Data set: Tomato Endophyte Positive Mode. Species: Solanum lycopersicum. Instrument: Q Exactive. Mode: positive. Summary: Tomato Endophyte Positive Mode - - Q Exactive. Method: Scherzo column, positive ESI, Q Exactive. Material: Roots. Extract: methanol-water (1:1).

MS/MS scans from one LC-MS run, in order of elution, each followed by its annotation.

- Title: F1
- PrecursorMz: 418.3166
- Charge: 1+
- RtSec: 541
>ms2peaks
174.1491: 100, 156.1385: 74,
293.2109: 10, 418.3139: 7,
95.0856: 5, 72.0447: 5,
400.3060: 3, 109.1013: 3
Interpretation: C22H44NO6+ fits the precursor and fragments; [M+H]+ of C22H43NO6. Structure not assigned.
Peak formulas, by exact mass: 72.0447 C3H6NO+; 95.0856 C7H11+; 156.1385 C9H18NO+; 174.1491 C9H20NO2+; 418.3139 C22H44NO6+ (precursor)

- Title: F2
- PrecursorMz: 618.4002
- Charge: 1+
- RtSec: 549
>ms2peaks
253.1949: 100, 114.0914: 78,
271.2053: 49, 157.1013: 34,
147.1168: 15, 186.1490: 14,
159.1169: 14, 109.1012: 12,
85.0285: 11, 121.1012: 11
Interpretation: C35H56NO8+; most likely C35H55NO8 as [M+H]+. No structure assigned. Likely class: Steroids and steroid derivatives.
Peak formulas, by exact mass: 85.0285 C4H5O2+; 109.1012 C8H13+; 114.0914 C6H12NO+; 121.1012 C9H13+; 147.1168 C11H15+; 157.1013 C12H13+; 159.1169 C12H15+; 186.1490 C10H20NO2+; 253.1949 C19H25+; 271.2053 C19H27O+
Candidates for C35H55NO8 [M+H]+, with the chance of each: CC(=O)N1CC(C)CCC12OC1CC3C4CC=C5CC(OC6OC(CO)C(O)C(O)C6O)CCC5(C)C4CCC3(C)C1C2C (in silico) (21%); something else (79%)

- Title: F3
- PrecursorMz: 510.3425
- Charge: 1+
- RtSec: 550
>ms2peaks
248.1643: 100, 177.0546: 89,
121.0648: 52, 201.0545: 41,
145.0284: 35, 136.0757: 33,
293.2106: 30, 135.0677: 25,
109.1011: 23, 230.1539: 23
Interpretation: Ion formula C28H48NO7+; adduct and structure open.
Peak formulas, by exact mass: 109.1011 C8H13+; 121.0648 C8H9O+; 135.0677 C8H9NO+•; 136.0757 C8H10NO+; 145.0284 C9H5O2+; 177.0546 C10H9O3+; 201.0545 C12H9O3+; 230.1539 C15H20NO+; 248.1643 C15H22NO2+; 293.2106 C18H29O3+

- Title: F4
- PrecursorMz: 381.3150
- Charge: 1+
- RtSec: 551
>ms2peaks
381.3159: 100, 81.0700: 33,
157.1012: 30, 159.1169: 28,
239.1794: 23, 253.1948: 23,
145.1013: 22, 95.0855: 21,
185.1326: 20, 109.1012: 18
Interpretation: Ion formula C27H41O+; adduct and structure open. Likely class: Steroids and steroid derivatives.
Peak formulas, by exact mass: 81.0700 C6H9+; 95.0855 C7H11+; 109.1012 C8H13+; 145.1013 C11H13+; 157.1012 C12H13+; 159.1169 C12H15+; 185.1326 C14H17+ (C13H24O lost); 239.1794 C18H23+ (C9H18O lost); 253.1948 C19H25+ (C8H16O lost); 381.3159 C27H41O+ (precursor)
Candidates, with the chance of each: Calcitriol, C=C1C(=CC=C2CCCC3(C)C2CCC3C(C)CCCC(C)(C)O)CC(O)CC1O as [M+H-2H2O]+ (9%); CC(CCC(O)C(C)(C)O)C1CCC2C3=CC=C4CC(O)CCC4(C)C3CCC21C as [M+H-2H2O]+ (7%); C=C(C)CC=CC(C)C1CCC2C3=CC=C4CC(O)CCC4(C)C3CCC21C as [M+H]+ (7%); something else (77%)

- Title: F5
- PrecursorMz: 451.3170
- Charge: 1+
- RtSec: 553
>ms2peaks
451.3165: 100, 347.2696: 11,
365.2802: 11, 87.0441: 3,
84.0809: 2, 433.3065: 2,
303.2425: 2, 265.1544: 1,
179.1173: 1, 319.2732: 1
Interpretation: Ion formula probably C25H43N2O5+.
Peak formulas, by exact mass: 84.0809 C5H10N+; 87.0441 C4H7O2+; 179.1173 C10H15N2O+; 265.1544 C14H21N2O3+ (C11H22O2 lost); 303.2425 C19H31N2O+ (C6H12O4 lost); 319.2732 C20H35N2O+ (C5H8O4 lost); 347.2696 C21H35N2O2+ (C4H8O3 lost); 365.2802 C21H37N2O3+ (C4H6O2 lost); 433.3065 C25H41N2O4+ (H2O lost); 451.3165 C25H43N2O5+ (precursor)

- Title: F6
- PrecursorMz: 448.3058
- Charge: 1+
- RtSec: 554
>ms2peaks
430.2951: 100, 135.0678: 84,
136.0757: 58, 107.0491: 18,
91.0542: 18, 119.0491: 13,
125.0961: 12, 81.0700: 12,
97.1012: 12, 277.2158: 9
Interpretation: Ion formula C26H42NO5+; adduct and structure open.
Peak formulas, by exact mass: 81.0700 C6H9+; 91.0542 C7H7+; 97.1012 C7H13+; 107.0491 C7H7O+; 119.0491 C8H7O+; 125.0961 C8H13O+; 135.0678 C8H9NO+•; 136.0757 C8H10NO+; 277.2158 C18H29O2+ (C8H13NO3 lost); 430.2951 C26H40NO4+ (H2O lost)

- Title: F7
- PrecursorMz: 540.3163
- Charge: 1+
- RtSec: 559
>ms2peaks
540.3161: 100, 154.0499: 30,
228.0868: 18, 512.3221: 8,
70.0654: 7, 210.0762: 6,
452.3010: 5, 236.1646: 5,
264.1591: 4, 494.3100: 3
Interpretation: Ion formula probably C28H46NO9+.
Peak formulas, by exact mass: 70.0654 C4H8N+; 154.0499 C7H8NO3+; 210.0762 C10H12NO4+; 228.0868 C10H14NO5+; 236.1646 C14H22NO2+; 264.1591 C15H22NO3+; 452.3010 C25H42NO6+ (C3H4O3 lost); 494.3100 C27H44NO7+ (CH2O2 lost); 512.3221 C27H46NO8+ (CO lost); 540.3161 C28H46NO9+ (precursor)

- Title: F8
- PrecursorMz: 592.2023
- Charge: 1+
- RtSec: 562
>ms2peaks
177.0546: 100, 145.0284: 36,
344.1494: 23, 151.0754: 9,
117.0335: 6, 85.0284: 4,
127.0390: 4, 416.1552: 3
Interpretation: C28H34NO13+; most likely C28H33NO13 as [M+H]+. No structure assigned.
Peak formulas, by exact mass: 85.0284 C4H5O2+; 117.0335 C8H5O+; 145.0284 C9H5O2+; 151.0754 C9H11O2+; 177.0546 C10H9O3+; 344.1494 C19H22NO5+

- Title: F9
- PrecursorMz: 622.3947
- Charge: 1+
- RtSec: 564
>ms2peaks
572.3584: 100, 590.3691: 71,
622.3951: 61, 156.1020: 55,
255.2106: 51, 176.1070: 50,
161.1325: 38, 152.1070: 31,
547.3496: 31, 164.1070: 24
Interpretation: C34H56NO9+; most likely C34H55NO9 as [M+H]+. No structure assigned.
Peak formulas, by exact mass: 152.1070 C9H14NO+; 156.1020 C8H14NO2+; 161.1325 C12H17+; 164.1070 C10H14NO+; 176.1070 C11H14NO+; 255.2106 C19H27+; 547.3496 C31H49NO7+•; 572.3584 C33H50NO7+ (CH6O2 lost); 590.3691 C33H52NO8+ (CH4O lost); 622.3951 C34H56NO9+ (precursor)

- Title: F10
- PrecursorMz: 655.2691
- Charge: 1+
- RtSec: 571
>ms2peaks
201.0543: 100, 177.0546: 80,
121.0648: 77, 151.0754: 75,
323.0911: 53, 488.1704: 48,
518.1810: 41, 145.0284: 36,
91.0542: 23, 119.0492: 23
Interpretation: C37H39N2O9+; most likely C37H38N2O9 as [M+H]+. No structure assigned.
Peak formulas, by exact mass: 91.0542 C7H7+; 119.0492 C8H7O+; 121.0648 C8H9O+; 145.0284 C9H5O2+; 151.0754 C9H11O2+; 177.0546 C10H9O3+; 201.0543 C12H9O3+; 323.0911 C19H15O5+; 488.1704 C28H26NO7+ (C9H13NO2 lost); 518.1810 C29H28NO8+ (C8H11NO lost)

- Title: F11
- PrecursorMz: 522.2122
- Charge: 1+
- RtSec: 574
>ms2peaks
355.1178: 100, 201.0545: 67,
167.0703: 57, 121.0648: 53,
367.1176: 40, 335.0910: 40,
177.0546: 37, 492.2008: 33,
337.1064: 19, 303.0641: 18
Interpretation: C29H32NO8+; most likely C29H31NO8 as [M+H]+. No structure assigned.
Peak formulas, by exact mass: 121.0648 C8H9O+; 167.0703 C9H11O3+; 177.0546 C10H9O3+; 201.0545 C12H9O3+; 303.0641 C19H11O4+; 335.0910 C20H15O5+ (C9H17NO3 lost); 337.1064 C20H17O5+ (C9H15NO3 lost); 355.1178 C20H19O6+ (C9H13NO2 lost); 367.1176 C21H19O6+ (C8H13NO2 lost); 492.2008 C28H30NO7+ (CH2O lost)
Candidates for C29H31NO8 [M+H]+, with the chance of each: COc1cc(C2Oc3c(OC)cc(C=CC(=O)NCCc4ccc(O)cc4)cc3C2CO)cc(OC)c1O (in silico) (22%); something else (78%)

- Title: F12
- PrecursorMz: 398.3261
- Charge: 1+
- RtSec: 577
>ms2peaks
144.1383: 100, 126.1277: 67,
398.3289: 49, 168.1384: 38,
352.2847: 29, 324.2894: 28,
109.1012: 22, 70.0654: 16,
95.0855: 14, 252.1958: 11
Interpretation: Ion formula C23H44NO4+; adduct and structure open.
Peak formulas, by exact mass: 70.0654 C4H8N+; 95.0855 C7H11+; 109.1012 C8H13+; 126.1277 C8H16N+; 144.1383 C8H18NO+; 168.1384 C10H18NO+; 252.1958 C15H26NO2+ (C8H18O2 lost); 324.2894 C20H38NO2+ (C3H6O2 lost); 352.2847 C21H38NO3+ (C2H6O lost); 398.3289 C23H44NO4+ (precursor)

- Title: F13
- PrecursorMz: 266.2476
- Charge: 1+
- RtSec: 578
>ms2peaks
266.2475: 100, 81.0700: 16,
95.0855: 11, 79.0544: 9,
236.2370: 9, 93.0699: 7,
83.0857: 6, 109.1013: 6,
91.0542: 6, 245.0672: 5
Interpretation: Ion formula C17H32NO+; adduct and structure open.
Peak formulas, by exact mass: 79.0544 C6H7+ (C11H25NO lost); 81.0700 C6H9+ (C11H23NO lost); 83.0857 C6H11+ (C11H21NO lost); 91.0542 C7H7+ (C10H25NO lost); 93.0699 C7H9+ (C10H23NO lost); 95.0855 C7H11+ (C10H21NO lost); 109.1013 C8H13+ (C9H19NO lost); 236.2370 C16H30N+ (CH2O lost); 266.2475 C17H32NO+ (precursor)

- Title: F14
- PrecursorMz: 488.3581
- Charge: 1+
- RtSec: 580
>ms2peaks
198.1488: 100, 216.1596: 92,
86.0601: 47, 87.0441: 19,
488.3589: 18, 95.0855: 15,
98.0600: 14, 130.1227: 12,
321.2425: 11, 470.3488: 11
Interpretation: Ion formula probably C26H50NO7+.
Peak formulas, by exact mass: 86.0601 C4H8NO+; 87.0441 C4H7O2+; 95.0855 C7H11+; 98.0600 C5H8NO+; 130.1227 C7H16NO+; 198.1488 C11H20NO2+; 216.1596 C11H22NO3+; 470.3488 C26H48NO6+ (H2O lost); 488.3589 C26H50NO7+ (precursor)

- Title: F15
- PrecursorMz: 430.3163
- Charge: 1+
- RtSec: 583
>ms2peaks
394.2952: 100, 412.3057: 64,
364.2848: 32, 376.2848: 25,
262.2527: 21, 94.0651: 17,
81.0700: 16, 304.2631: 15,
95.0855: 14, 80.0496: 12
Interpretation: Ion formula probably C23H44NO6+.
Peak formulas, by exact mass: 80.0496 C5H6N+; 81.0700 C6H9+; 94.0651 C6H8N+; 95.0855 C7H11+; 262.2527 C18H32N+ (C5H12O6 lost); 304.2631 C20H34NO+ (C3H10O5 lost); 364.2848 C22H38NO3+ (CH6O3 lost); 376.2848 C23H38NO3+ (3 H2O lost); 394.2952 C23H40NO4+ (2 H2O lost); 412.3057 C23H42NO5+ (H2O lost)

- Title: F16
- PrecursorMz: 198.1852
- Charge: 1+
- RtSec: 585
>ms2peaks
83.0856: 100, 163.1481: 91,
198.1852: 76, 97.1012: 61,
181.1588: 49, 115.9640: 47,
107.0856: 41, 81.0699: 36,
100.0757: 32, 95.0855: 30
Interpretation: Ion formula C12H24NO+; adduct and structure open.
Peak formulas, by exact mass: 81.0699 C6H9+ (C6H15NO lost); 83.0856 C6H11+ (C6H13NO lost); 95.0855 C7H11+ (C5H13NO lost); 97.1012 C7H13+ (C5H11NO lost); 100.0757 C5H10NO+ (C7H14 lost); 107.0856 C8H11+ (C4H13NO lost); 163.1481 C12H19+ (H2O + NH3 lost); 181.1588 C12H21O+ (NH3 lost); 198.1852 C12H24NO+ (precursor)

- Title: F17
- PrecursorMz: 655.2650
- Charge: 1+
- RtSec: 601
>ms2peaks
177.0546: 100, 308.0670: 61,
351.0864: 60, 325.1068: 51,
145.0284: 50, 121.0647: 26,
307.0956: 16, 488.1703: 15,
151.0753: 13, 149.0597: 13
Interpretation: C37H39N2O9+; most likely C37H38N2O9 as [M+H]+. No structure assigned.
Peak formulas, by exact mass: 121.0647 C8H9O+; 145.0284 C9H5O2+; 149.0597 C9H9O2+; 151.0753 C9H11O2+; 177.0546 C10H9O3+; 307.0956 C19H15O4+; 308.0670 C18H12O5+•; 325.1068 C19H17O5+; 351.0864 C20H15O6+; 488.1703 C28H26NO7+ (C9H13NO2 lost)
Candidates for C37H38N2O9 [M+H]+, with the chance of each: COc1cc(C=C(Oc2ccc(C=CC(=O)NCCc3ccc(O)c(OC)c3)cc2OC)C(=O)NCCc2ccc(O)cc2)ccc1O (in silico) (15%); something else (85%)

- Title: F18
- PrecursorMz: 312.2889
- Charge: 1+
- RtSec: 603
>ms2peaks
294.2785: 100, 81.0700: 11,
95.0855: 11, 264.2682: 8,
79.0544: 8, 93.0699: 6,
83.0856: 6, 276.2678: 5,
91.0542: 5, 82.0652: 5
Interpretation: Level 3: related to SPB 17:1;O2, with +C2H2 (+26.0157 Da). 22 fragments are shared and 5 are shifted. Formula C19H37NO2, [M+H]+. Probably C2H2 more (two carbons and a double bond); the site is not known. The link is tentative.
Peak formulas, by exact mass: 79.0544 C6H7+; 81.0700 C6H9+; 82.0652 C5H8N+; 83.0856 C6H11+; 91.0542 C7H7+; 93.0699 C7H9+; 95.0855 C7H11+; 264.2682 C18H34N+ (CH4O2 lost); 276.2678 C19H34N+ (2 H2O lost); 294.2785 C19H36NO+ (H2O lost)

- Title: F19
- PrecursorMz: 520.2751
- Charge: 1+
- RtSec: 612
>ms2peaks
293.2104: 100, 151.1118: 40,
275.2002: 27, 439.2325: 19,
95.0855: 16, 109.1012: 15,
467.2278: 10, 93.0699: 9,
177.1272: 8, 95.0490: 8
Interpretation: C24H42NO11+; most likely C24H38O11 as [M+NH4]+. No structure assigned.
Peak formulas, by exact mass: 93.0699 C7H9+; 95.0490 C6H7O+; 95.0855 C7H11+; 109.1012 C8H13+; 151.1118 C10H15O+; 177.1272 C12H17O+; 275.2002 C18H27O2+; 293.2104 C18H29O3+; 439.2325 C23H35O8+ (CH7NO3 lost); 467.2278 C24H35O9+ (2 H2O + NH3 lost)

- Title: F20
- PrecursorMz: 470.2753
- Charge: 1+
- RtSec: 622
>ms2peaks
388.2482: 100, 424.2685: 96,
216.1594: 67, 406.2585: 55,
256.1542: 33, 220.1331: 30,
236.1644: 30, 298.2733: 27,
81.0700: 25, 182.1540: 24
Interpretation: Ion formula C24H40NO8+; adduct and structure open.
Peak formulas, by exact mass: 81.0700 C6H9+; 182.1540 C11H20NO+; 216.1594 C11H22NO3+; 220.1331 C13H18NO2+; 236.1644 C14H22NO2+; 256.1542 C13H22NO4+; 298.2733 C18H36NO2+ (C6H4O6 lost); 388.2482 C23H34NO4+ (CH6O4 lost); 406.2585 C23H36NO5+ (CH2O2 + H2O lost); 424.2685 C23H38NO6+ (CH2O2 lost)

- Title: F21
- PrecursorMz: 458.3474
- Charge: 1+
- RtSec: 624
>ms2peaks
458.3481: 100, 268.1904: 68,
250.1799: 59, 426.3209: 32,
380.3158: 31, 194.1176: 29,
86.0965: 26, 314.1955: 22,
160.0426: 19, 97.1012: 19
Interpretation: Best formula C25H47NO6 as [M+H]+; not identified further.
Peak formulas, by exact mass: 86.0965 C5H12N+; 97.1012 C7H13+; 194.1176 C11H16NO2+; 250.1799 C15H24NO2+; 268.1904 C15H26NO3+ (C10H22O3 lost); 314.1955 C16H28NO5+ (C9H20O lost); 380.3158 C23H42NO3+ (C2H6O3 lost); 426.3209 C24H44NO5+ (CH4O lost); 458.3481 C25H48NO6+ (precursor)

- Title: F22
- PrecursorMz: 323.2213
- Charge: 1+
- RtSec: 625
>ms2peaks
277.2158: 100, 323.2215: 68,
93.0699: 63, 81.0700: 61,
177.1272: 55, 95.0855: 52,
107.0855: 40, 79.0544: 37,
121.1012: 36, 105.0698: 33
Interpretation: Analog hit: FA 18:3;O | [M+H]+ | delta +27.9949 | +CO. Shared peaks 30, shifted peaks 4. That gives C19H30O4 ([M+H]+). The scaffold is a hypothesis.
Peak formulas, by exact mass: 79.0544 C6H7+; 81.0700 C6H9+; 93.0699 C7H9+; 95.0855 C7H11+; 105.0698 C8H9+; 107.0855 C8H11+; 121.1012 C9H13+; 177.1272 C12H17O+ (C7H14O3 lost); 277.2158 C18H29O2+ (CH2O2 lost); 323.2215 C19H31O4+ (precursor)

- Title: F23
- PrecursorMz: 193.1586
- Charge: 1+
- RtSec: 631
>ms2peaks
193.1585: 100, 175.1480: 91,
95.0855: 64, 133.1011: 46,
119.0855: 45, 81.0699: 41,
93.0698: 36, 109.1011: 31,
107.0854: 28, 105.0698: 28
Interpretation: Level 3: related to the [M+H-2H2O]+ ion of 12-Hydroxy lauric acid, O=C(O)CCCCCCCCCCCO, with +C (+12.0000 Da). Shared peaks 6, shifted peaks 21. That gives C13H21O+. Treat the relationship as a lead only.
Peak formulas, by exact mass: 81.0699 C6H9+ (C7H12O lost); 93.0698 C7H9+ (C6H12O lost); 95.0855 C7H11+ (C6H10O lost); 105.0698 C8H9+ (C5H12O lost); 107.0854 C8H11+ (C5H10O lost); 109.1011 C8H13+ (C5H8O lost); 119.0855 C9H11+ (C4H10O lost); 133.1011 C10H13+ (C3H8O lost); 175.1480 C13H19+ (H2O lost); 193.1585 C13H21O+ (precursor)

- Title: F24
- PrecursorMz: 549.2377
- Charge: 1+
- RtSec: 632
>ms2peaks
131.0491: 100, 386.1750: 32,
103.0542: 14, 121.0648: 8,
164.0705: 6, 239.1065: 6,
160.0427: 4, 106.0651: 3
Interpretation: C34H33N2O5+; most likely C34H32N2O5 as [M+H]+. No structure assigned.
Peak formulas, by exact mass: 103.0542 C8H7+; 121.0648 C8H9O+; 131.0491 C9H7O+; 164.0705 C9H10NO2+; 239.1065 C16H15O2+; 386.1750 C25H24NO3+ (C9H9NO2 lost)

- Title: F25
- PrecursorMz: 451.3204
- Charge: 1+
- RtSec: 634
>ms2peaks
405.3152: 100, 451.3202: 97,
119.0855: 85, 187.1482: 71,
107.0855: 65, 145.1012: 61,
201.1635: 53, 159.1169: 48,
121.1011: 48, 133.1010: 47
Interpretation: Ion formula C30H43O3+; adduct and structure open. Likely class: Prenol lipids.
Peak formulas, by exact mass: 107.0855 C8H11+; 119.0855 C9H11+; 121.1011 C9H13+; 133.1010 C10H13+; 145.1012 C11H13+; 159.1169 C12H15+; 187.1482 C14H19+; 201.1635 C15H21+; 405.3152 C29H41O+ (CH2O2 lost); 451.3202 C30H43O3+ (precursor)

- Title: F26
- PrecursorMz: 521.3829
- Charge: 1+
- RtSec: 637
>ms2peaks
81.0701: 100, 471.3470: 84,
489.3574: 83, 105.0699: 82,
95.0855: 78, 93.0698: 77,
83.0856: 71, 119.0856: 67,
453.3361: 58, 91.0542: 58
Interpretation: C31H53O6+; most likely C31H52O6 as [M+H]+. No structure assigned.
Peak formulas, by exact mass: 81.0701 C6H9+; 83.0856 C6H11+; 91.0542 C7H7+; 93.0698 C7H9+; 95.0855 C7H11+; 105.0699 C8H9+; 119.0856 C9H11+; 453.3361 C30H45O3+ (CH8O3 lost); 471.3470 C30H47O4+ (CH6O2 lost); 489.3574 C30H49O5+ (CH4O lost)

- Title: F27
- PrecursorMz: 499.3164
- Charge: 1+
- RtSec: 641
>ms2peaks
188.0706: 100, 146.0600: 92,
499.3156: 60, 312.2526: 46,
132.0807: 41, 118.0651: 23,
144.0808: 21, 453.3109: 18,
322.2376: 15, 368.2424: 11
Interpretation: C29H43N2O5+; most likely C29H42N2O5 as [M+H]+. No structure assigned.
Peak formulas, by exact mass: 118.0651 C8H8N+; 132.0807 C9H10N+; 144.0808 C10H10N+; 146.0600 C9H8NO+; 188.0706 C11H10NO2+; 312.2526 C18H34NO3+ (C11H9NO2 lost); 322.2376 C19H32NO3+ (C10H11NO2 lost); 368.2424 C20H34NO5+ (C9H9N lost); 453.3109 C28H41N2O3+ (CH2O2 lost); 499.3156 C29H43N2O5+ (precursor)

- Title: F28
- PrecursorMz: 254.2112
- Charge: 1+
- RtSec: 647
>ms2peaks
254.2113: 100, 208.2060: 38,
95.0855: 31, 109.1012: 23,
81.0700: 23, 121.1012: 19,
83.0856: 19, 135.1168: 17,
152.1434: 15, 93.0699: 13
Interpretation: Ion formula C15H28NO2+; adduct and structure open.
Peak formulas, by exact mass: 81.0700 C6H9+ (C9H19NO2 lost); 83.0856 C6H11+ (C9H17NO2 lost); 93.0699 C7H9+ (C8H19NO2 lost); 95.0855 C7H11+ (C8H17NO2 lost); 109.1012 C8H13+ (C7H15NO2 lost); 121.1012 C9H13+ (C6H15NO2 lost); 135.1168 C10H15+ (C5H13NO2 lost); 152.1434 C10H18N+ (C5H10O2 lost); 208.2060 C14H26N+ (CH2O2 lost); 254.2113 C15H28NO2+ (precursor)

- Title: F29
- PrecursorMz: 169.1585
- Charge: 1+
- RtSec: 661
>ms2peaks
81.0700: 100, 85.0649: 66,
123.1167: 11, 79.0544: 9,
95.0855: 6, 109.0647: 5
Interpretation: Ion formula C11H21O+; adduct and structure open.
Peak formulas, by exact mass: 79.0544 C6H7+ (C5H14O lost); 81.0700 C6H9+ (C5H12O lost); 85.0649 C5H9O+ (C6H12 lost); 95.0855 C7H11+ (C4H10O lost); 123.1167 C9H15+ (C2H6O lost)

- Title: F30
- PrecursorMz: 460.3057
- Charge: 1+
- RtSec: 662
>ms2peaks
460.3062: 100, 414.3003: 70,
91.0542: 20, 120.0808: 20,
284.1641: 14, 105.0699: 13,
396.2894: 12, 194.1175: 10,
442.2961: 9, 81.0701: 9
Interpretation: Ion formula C27H42NO5+; adduct and structure open.
Peak formulas, by exact mass: 81.0701 C6H9+; 91.0542 C7H7+; 105.0699 C8H9+; 120.0808 C8H10N+; 194.1175 C11H16NO2+; 284.1641 C18H22NO2+ (C9H20O3 lost); 396.2894 C26H38NO2+ (CH2O2 + H2O lost); 414.3003 C26H40NO3+ (CH2O2 lost); 442.2961 C27H40NO4+ (H2O lost); 460.3062 C27H42NO5+ (precursor)
